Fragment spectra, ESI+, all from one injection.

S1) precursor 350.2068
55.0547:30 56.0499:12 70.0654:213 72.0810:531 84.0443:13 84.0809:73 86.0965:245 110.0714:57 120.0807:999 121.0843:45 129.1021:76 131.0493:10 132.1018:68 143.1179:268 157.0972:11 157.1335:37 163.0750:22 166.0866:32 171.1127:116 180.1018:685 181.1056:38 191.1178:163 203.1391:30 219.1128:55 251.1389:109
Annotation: Ion C18H28N3O4+, likely [M+H]+ of C18H27N3O4; structure open. Likely class: Polypeptides. Eluted at 180 s.
Annotated peaks: 70.0654 C4H8N+; 72.0810 C4H10N+; 84.0809 C5H10N+; 86.0965 C5H12N+; 110.0714 C5H8N3+; 132.1018 C6H14NO2+; 143.1179 C7H15N2O+; 171.1127 C8H15N2O2+ (loss of C10H13NO2); 180.1018 C10H14NO2+ (loss of C8H14N2O2); 191.1178 C11H15N2O+ (loss of C7H13NO3); 219.1128 C12H15N2O2+ (loss of C6H13NO2); 251.1389 C13H19N2O3+ (loss of C5H9NO)

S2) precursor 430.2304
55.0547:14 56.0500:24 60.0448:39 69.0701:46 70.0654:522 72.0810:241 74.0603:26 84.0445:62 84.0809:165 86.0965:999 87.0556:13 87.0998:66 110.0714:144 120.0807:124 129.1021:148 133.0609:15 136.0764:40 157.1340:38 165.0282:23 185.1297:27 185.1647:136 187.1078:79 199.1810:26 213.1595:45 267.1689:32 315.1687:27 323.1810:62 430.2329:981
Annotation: Ion C21H33N3NaO5+, likely [M+Na]+ of C21H33N3O5; structure open. Likely class: Polypeptides. Another ion of the same compound would help confirm this. Eluted at 198 s.
Annotated peaks: 69.0701 C5H9+; 70.0654 C4H8N+; 72.0810 C4H10N+; 84.0445 C4H6NO+; 84.0809 C5H10N+; 86.0965 C5H12N+; 110.0714 C5H8N3+; 185.1647 C10H21N2O+; 187.1078 C8H15N2O3+; 213.1595 C11H21N2O2+; 430.2329 precursor

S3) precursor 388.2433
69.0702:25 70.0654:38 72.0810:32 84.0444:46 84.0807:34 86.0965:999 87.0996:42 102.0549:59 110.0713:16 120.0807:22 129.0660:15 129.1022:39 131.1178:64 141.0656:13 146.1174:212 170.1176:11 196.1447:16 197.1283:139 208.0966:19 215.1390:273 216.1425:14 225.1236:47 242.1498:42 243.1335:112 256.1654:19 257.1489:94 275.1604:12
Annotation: Ion C18H34N3O6+, likely [M+H]+ of C18H33N3O6; structure open. Likely class: Polypeptides. Eluted at 193 s.
Annotated peaks: 84.0444 C4H6NO+; 86.0965 C5H12N+; 102.0549 C4H8NO2+; 131.1178 C6H15N2O+; 146.1174 C7H16NO2+; 197.1283 C10H17N2O2+ (loss of C8H17NO4); 215.1390 C10H19N2O3+ (loss of C8H15NO3); 225.1236 C11H17N2O3+ (loss of C7H17NO3); 242.1498 C11H20N3O3+ (loss of C7H14O3); 243.1335 C11H19N2O4+ (loss of C7H15NO2); 257.1489 C12H21N2O4+ (loss of C6H13NO2)

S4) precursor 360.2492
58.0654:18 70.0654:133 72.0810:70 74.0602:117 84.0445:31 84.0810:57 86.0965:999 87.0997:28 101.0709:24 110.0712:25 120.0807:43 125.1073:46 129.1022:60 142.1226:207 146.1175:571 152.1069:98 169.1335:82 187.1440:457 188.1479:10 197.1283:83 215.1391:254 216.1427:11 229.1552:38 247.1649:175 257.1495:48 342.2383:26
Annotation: Ion C17H34N3O5+, likely [M+H]+ of C17H33N3O5; structure open. Likely class: Polypeptides. Eluted at 195 s.
Annotated peaks: 70.0654 C4H8N+; 72.0810 C4H10N+; 74.0602 C3H8NO+; 84.0810 C5H10N+; 86.0965 C5H12N+; 125.1073 C7H13N2+; 142.1226 C8H16NO+; 146.1175 C7H16NO2+; 152.1069 C9H14NO+; 169.1335 C9H17N2O+ (loss of C8H17NO4); 187.1440 C9H19N2O2+ (loss of C8H15NO3); 197.1283 C10H17N2O2+ (loss of C7H17NO3); 215.1391 C10H19N2O3+ (loss of C7H15NO2); 247.1649 C11H23N2O4+ (loss of C6H11NO); 257.1495 C12H21N2O4+ (loss of C5H13NO)

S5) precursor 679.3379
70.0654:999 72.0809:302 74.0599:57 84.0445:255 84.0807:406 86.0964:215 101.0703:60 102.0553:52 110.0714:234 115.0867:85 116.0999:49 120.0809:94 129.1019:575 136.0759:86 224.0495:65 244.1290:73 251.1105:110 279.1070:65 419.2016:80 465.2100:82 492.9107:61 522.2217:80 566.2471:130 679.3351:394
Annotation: Ion C28H48N8NaO10+, likely [M+Na]+ of C28H48N8O10; structure open. Likely class: Polypeptides. Another ion of the same compound would help confirm this. Eluted at 137 s.
Annotated peaks: 70.0654 C4H8N+; 72.0809 C4H10N+; 74.0599 C3H8NO+; 84.0445 C4H6NO+; 84.0807 C5H10N+; 86.0964 C5H12N+; 101.0703 C4H9N2O+; 102.0553 C4H8NO2+; 110.0714 C5H8N3+; 115.0867 C5H11N2O+; 136.0759 C8H10NO+; 566.2471 C25H36N5O10+ (loss of C3H12N3Na); 679.3351 precursor

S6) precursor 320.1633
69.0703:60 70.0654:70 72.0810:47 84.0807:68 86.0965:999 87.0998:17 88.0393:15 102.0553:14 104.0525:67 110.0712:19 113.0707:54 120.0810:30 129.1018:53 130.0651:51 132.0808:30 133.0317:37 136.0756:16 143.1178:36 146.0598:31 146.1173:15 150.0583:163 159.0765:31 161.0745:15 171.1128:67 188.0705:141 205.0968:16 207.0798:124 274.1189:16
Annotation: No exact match. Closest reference: Leu-met, CSCCC(NC(=O)C(N)CC(C)C)C(=O)O ([M+H]+ 263.1424), shifted by +57.0215 (+C2H3NO). Likely C13H25N3O4S, observed as [M+H]+. The link is tentative. Eluted at 109 s.
Annotated peaks: 69.0703 C5H9+; 70.0654 C4H8N+; 72.0810 C4H10N+; 84.0807 C5H10N+; 86.0965 C5H12N+; 102.0553 C4H8NO2+; 104.0525 C4H10NS+; 110.0712 C5H8N3+; 113.0707 C5H9N2O+; 130.0651 C9H8N+ (loss of C4H18N2O4S); 133.0317 C5H9O2S+ (loss of C8H17N3O2); 136.0756 C8H10NO+ (loss of C5H16N2O3S); 143.1178 C7H15N2O+ (loss of C6H11NO3S); 150.0583 C5H12NO2S+ (loss of C8H14N2O2); 159.0765 C6H11N2O3+ (loss of C7H15NOS); 161.0745 C6H13N2OS+ (loss of C7H13NO3); 207.0798 C7H15N2O3S+ (loss of C6H11NO)

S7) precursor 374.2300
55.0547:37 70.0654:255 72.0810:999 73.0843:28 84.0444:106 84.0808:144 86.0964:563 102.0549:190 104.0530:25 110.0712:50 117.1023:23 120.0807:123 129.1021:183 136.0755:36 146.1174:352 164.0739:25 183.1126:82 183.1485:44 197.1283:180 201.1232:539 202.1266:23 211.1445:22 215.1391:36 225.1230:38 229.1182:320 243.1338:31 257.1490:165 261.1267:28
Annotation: Ion C17H32N3O6+, likely [M+H]+ of C17H31N3O6; structure open. Likely class: Polypeptides. Eluted at 175 s.
Annotated peaks: 70.0654 C4H8N+; 72.0810 C4H10N+; 84.0444 C4H6NO+; 84.0808 C5H10N+; 86.0964 C5H12N+; 102.0549 C4H8NO2+; 110.0712 C5H8N3+; 146.1174 C7H16NO2+; 183.1126 C9H15N2O2+ (loss of C8H17NO4); 183.1485 C10H19N2O+ (loss of C7H13NO5); 197.1283 C10H17N2O2+ (loss of C7H15NO4); 201.1232 C9H17N2O3+ (loss of C8H15NO3); 229.1182 C10H17N2O4+ (loss of C7H15NO2); 257.1490 C12H21N2O4+ (loss of C5H11NO2)

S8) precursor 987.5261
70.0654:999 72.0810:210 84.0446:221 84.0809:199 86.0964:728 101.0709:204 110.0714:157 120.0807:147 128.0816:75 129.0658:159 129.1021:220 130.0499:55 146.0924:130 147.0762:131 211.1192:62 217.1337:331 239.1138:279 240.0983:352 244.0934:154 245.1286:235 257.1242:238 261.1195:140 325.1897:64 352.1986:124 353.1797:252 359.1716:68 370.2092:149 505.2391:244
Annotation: Composition C45H71N12O13+; not identified further. Another ion of the same compound would help confirm this. Eluted at 194 s.
Annotated peaks: 70.0654 C4H8N+; 72.0810 C4H10N+; 84.0446 C4H6NO+; 84.0809 C5H10N+; 86.0964 C5H12N+; 101.0709 C4H9N2O+; 110.0714 C5H8N3+; 128.0816 C5H10N3O+; 129.0658 C5H9N2O2+; 130.0499 C5H8NO3+; 146.0924 C5H12N3O2+; 147.0762 C5H11N2O3+; 211.1192 C9H15N4O2+; 217.1337 C13H17N2O+; 239.1138 C10H15N4O3+; 245.1286 C14H17N2O2+; 257.1242 C10H17N4O4+; 261.1195 C9H17N4O5+

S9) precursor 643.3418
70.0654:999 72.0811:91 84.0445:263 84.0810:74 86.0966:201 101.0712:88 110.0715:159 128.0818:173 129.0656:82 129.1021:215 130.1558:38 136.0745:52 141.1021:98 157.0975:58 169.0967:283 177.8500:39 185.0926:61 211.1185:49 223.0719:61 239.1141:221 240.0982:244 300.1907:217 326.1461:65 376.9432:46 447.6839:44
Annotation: Ion C27H47N8O10+, likely [M+H]+ of C27H46N8O10; structure open. Likely class: Polypeptides. Eluted at 127 s.
Annotated peaks: 70.0654 C4H8N+; 72.0811 C4H10N+; 84.0445 C4H6NO+; 84.0810 C5H10N+; 86.0966 C5H12N+; 101.0712 C4H9N2O+; 110.0715 C5H8N3+; 128.0818 C5H10N3O+; 129.0656 C5H9N2O2+; 141.1021 C7H13N2O+; 157.0975 C7H13N2O2+; 169.0967 C8H13N2O2+; 185.0926 C8H13N2O3+; 239.1141 C10H15N4O3+; 326.1461 C13H20N5O5+

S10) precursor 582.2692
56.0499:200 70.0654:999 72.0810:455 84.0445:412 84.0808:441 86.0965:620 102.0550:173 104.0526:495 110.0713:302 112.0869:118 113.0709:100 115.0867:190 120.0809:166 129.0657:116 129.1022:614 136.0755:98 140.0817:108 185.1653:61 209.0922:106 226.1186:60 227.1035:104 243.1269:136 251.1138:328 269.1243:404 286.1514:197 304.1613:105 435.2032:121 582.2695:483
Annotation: Ion C25H40N7O7S+, likely [M+H]+ of C25H39N7O7S; structure open. Likely class: Polypeptides. Eluted at 135 s.
Annotated peaks: 56.0499 C3H6N+; 70.0654 C4H8N+; 72.0810 C4H10N+; 84.0445 C4H6NO+; 84.0808 C5H10N+; 86.0965 C5H12N+; 102.0550 C4H8NO2+; 104.0526 C4H10NS+; 110.0713 C5H8N3+; 112.0869 C5H10N3+; 113.0709 C5H9N2O+; 115.0867 C5H11N2O+; 129.0657 C5H9N2O2+; 136.0755 C8H10NO+; 140.0817 C6H10N3O+; 185.1653 C10H21N2O+; 209.0922 C10H13N2O3+; 226.1186 C10H16N3O3+; 243.1269 C10H19N4OS+; 251.1138 C11H15N4O3+; 269.1243 C11H17N4O4+; 286.1514 C11H20N5O4+; 304.1613 C11H22N5O5+; 582.2695 precursor
Candidates for C25H39N7O7S [M+H]+, with the chance of each: CSCCC(NC(=O)C(CCCNC(=N)N)NC(=O)C(N)CCC(=O)O)C(=O)NC(Cc1ccccc1)C(=O)O (in silico): 0.23; other: 0.77

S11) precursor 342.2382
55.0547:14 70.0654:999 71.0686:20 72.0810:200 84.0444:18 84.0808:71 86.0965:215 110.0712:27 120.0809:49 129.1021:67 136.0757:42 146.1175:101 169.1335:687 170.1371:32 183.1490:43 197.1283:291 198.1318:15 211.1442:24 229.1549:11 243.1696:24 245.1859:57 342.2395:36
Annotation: Ion C17H32N3O4+, likely [M+H]+ of C17H31N3O4; structure open. Eluted at 178 s.
Annotated peaks: 70.0654 C4H8N+; 72.0810 C4H10N+; 84.0808 C5H10N+; 86.0965 C5H12N+; 136.0757 C8H10NO+; 146.1175 C7H16NO2+ (loss of C10H16N2O2); 169.1335 C9H17N2O+ (loss of C8H15NO3); 183.1490 C10H19N2O+ (loss of C7H13NO3); 197.1283 C10H17N2O2+ (loss of C7H15NO2); 245.1859 C12H25N2O3+ (loss of C5H7NO); 342.2395 precursor
Candidates for C17H31N3O4 [M+H]+, with the chance of each: COC(=O)C(CC(C)C)NC(=O)C(NC(=O)C1CCCN1)C(C)C (in silico): 0.13; CCC(C)C(NC(=O)C(NC(=O)C1CCCN1)C(C)C)C(=O)OC (in silico): 0.11; other: 0.76

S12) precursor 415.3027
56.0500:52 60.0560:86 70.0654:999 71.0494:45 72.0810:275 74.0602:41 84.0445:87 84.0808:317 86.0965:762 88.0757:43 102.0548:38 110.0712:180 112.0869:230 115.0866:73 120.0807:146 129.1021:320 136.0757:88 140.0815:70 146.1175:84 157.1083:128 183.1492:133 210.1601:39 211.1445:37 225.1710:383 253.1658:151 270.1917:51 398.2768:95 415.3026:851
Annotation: Ion C19H39N6O4+, likely [M+H]+ of C19H38N6O4; structure open. Likely class: Polypeptides. Eluted at 163 s.
Annotated peaks: 56.0500 C3H6N+; 70.0654 C4H8N+; 71.0494 C4H7O+; 72.0810 C4H10N+; 74.0602 C3H8NO+; 84.0445 C4H6NO+; 84.0808 C5H10N+; 86.0965 C5H12N+; 88.0757 C4H10NO+; 110.0712 C5H8N3+; 112.0869 C5H10N3+; 115.0866 C5H11N2O+; 136.0757 C8H10NO+; 140.0815 C6H10N3O+; 146.1175 C7H16NO2+; 157.1083 C6H13N4O+; 183.1492 C10H19N2O+; 225.1710 C11H21N4O+ (loss of C8H18N2O3); 253.1658 C12H21N4O2+ (loss of C7H18N2O2); 270.1917 C12H24N5O2+ (loss of C7H15NO2); 398.2768 C19H36N5O4+ (loss of NH3); 415.3026 precursor

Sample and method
Organism or sample type: Mus musculus
MS platform: Q Exactive
Material: stomach
Method: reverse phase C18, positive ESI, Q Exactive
Extract: methanol-water (1:1)
Study: ABX 3D Mouse Plates 1-16
Repository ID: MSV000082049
